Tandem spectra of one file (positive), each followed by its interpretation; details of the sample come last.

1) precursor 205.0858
84.045 3
91.054 5 C7H7+ (C5H6O3 lost)
93.070 4
105.070 4
113.964 4
117.070 5 C9H9+ (C3H4O3 lost)
126.055 3
131.086 4 C10H11+ (C2H2O3 lost)
145.065 100 C10H9O+ (C2H4O2 lost)
145.101 10
149.096 3
159.081 16 C11H11O+ (CH2O2 lost)
159.117 9
177.128 4
187.075 30 C12H11O2+ (H2O lost)
187.148 6
188.070 3
205.086 32 C12H13O3+ precursor
Assignment: Composition C12H13O3+; not identified further. RT 198 s.

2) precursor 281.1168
107.049 87 C7H7O+ (C11H10O2 lost)
108.052 3
133.065 26 C9H9O+ (C9H8O2 lost)
145.065 17 C10H9O+ (C8H8O2 lost)
159.080 4 C11H11O+ (C7H6O2 lost)
161.060 22 C10H9O2+ (C8H8O lost)
175.075 2
187.075 32 C12H11O2+ (C6H6O lost)
221.096 3
235.112 4 C17H15O+ (CH2O2 lost)
239.106 10 C16H15O2+ (C2H2O lost)
245.096 2
263.106 35 C18H15O2+ (H2O lost)
264.109 3
281.117 100 C18H17O3+ precursor
Assignment: Composition C18H17O3+; not identified further. RT 196 s.

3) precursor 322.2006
84.081 4 C5H10N+
86.096 4 C5H12N+
95.097 2
162.055 11 C9H8NO2+ (C9H20O2 lost)
275.139 3
276.195 11 C17H26NO2+ (CH2O2 lost)
304.190 12 C18H26NO3+ (H2O lost)
322.201 100 C18H28NO4+ precursor
Assignment: Composition C18H28NO4+; not identified further. RT 193 s.
Ranked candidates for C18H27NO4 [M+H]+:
  Croomine, CC1CC(C2CCC3N2CCCCC32CC(C)C(=O)O2)OC1=O (11%)
  C=C1CC(O)C2C(OC(=O)C2N(CC)CC)C2C(C)C(=O)CC12 (5%)
  other (84%)

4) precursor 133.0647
55.055 2
79.054 5 C6H7+ from *c1ccccc1
86.096 10
91.054 20 C7H7+ benzyl/tropylium
105.070 83 C8H9+ (CO lost)
106.073 2
131.086 2
133.065 100 C9H9O+ precursor
Assignment: Putatively cinnamaldehyde (C9H8O, [M+H]+): O=CC=Cc1ccccc1. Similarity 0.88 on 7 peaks. May be an in-source fragment of scan 2. RT 194 s.

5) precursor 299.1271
105.070 7
107.049 93 C7H7O+ from *Cc1cccc(O)c1
133.065 43 C9H9O+ (C9H10O3 lost)
133.101 5
145.065 27 C10H9O+ (C8H10O3 lost)
161.060 36 C10H9O2+ (C8H10O2 lost)
170.072 4
179.070 7 C10H11O3+ (C8H8O lost)
187.075 29 C12H11O2+ (C6H8O2 lost)
205.086 5 C12H13O3+ (C6H6O lost)
235.112 7 C17H15O+ (CH2O2 + H2O lost)
239.106 8 C16H15O2+ (C2H4O2 lost)
253.195 5
263.106 100 C18H15O2+ (2 H2O lost)
264.112 6
281.117 92 C18H17O3+ (H2O lost)
282.121 5
299.128 7 C18H19O4+ precursor
Assignment: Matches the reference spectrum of Enterolactone. Formula C18H18O4, ion [M+H]+, structure O=C1OCC(Cc2cccc(O)c2)C1Cc1cccc(O)c1. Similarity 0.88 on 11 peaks. RT 197 s.

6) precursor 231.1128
57.075 4
72.081 5 C4H10N+ (C9H5NO2 lost)
79.054 5 C6H7+ (C7H8N2O2 lost)
84.081 6 C5H10N+ (C8H5NO2 lost)
91.054 29 C7H7+ (C6H8N2O2 lost)
99.904 5
105.070 5 C8H9+ (C5H6N2O2 lost)
117.069 5 C9H9+ (C4H6N2O2 lost)
130.065 6 C9H8N+ (C4H7NO2 lost)
145.064 5 C10H9O+ (C3H6N2O lost)
175.087 23 C10H11N2O+ (C3H4O lost)
185.133 11
186.091 8 C12H12NO+ (CH3NO lost)
203.118 8 C12H15N2O+ (CO lost)
231.113 100 C13H15N2O2+ precursor
Assignment: Composition C13H15N2O2+; not identified further. RT 193 s.
Ranked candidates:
  O=C1NC2CCC(=O)N2C1Cc1ccccc1 as [M+H]+ (6%)
  3-benzyl-6-(2-hydroxyethyl)piperazine-2,5-dione, O=C1NC(Cc2ccccc2)C(=O)NC1CCO as [M+H-H2O]+ (4%)
  other (90%)

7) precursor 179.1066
55.055 5 C4H7+ (C7H8O2 lost)
56.965 16
67.055 14 C5H7+ (C6H8O2 lost)
91.054 29 C7H7+ (C4H8O2 lost)
93.070 7 C7H9+ (C4H6O2 lost)
95.049 17 C6H7O+ (C5H8O lost)
105.070 25 C8H9+ (C3H6O2 lost)
109.065 6 C7H9O+ (C4H6O lost)
117.070 13 C9H9+ (C2H6O2 lost)
119.049 12 C8H7O+ (C3H8O lost)
119.085 25 C9H11+ (C2H4O2 lost)
133.101 72 C10H13+ (CH2O2 lost)
135.080 5 C9H11O+ (C2H4O lost)
137.096 6 C9H13O+ (C2H2O lost)
143.086 26 C11H11+ (2 H2O lost)
158.143 5
161.096 100 C11H13O+ (H2O lost)
179.107 70 C11H15O2+ precursor
Assignment: C11H15O2+; most likely C11H14O2 as [M+H]+. No structure assigned. RT 193 s.

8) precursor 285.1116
84.081 5
107.049 39 C7H7O+ (C10H10O3 lost)
119.049 5 C8H7O+ (C9H10O3 lost)
131.049 10 C9H7O+ (C8H10O3 lost)
145.065 22 C10H9O+ (C7H8O3 lost)
173.060 9 C11H9O2+ (C6H8O2 lost)
179.085 11 C14H11+ (C3H6O4 lost)
197.096 4 C14H13O+ (C3H4O3 lost)
207.080 22 C15H11O+ (C2H6O3 lost)
210.068 6
221.096 26 C16H13O+ (CH2O2 + H2O lost)
225.091 100 C15H13O2+ (C2H4O2 lost)
239.107 9 C16H15O2+ (CH2O2 lost)
239.178 8
249.090 40 C17H13O2+ (2 H2O lost)
267.101 79 C17H15O3+ (H2O lost)
268.104 5
285.109 25 C17H17O4+ precursor
Assignment: C17H17O4+; most likely C17H16O4 as [M+H]+. No structure assigned. RT 197 s.

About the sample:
Organism: Mus musculus
MS platform: Q Exactive
Strain: C57BL/6N
Sleep: sleep deprivation
Extract: methanol-water (1:1)
Treatment: MV
Material: stool
Method: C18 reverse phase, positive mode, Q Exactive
Latitude and longitude as deposited: 42.06 N, 87.67 W
Time: post stress
Study: ONR Primary - Stool
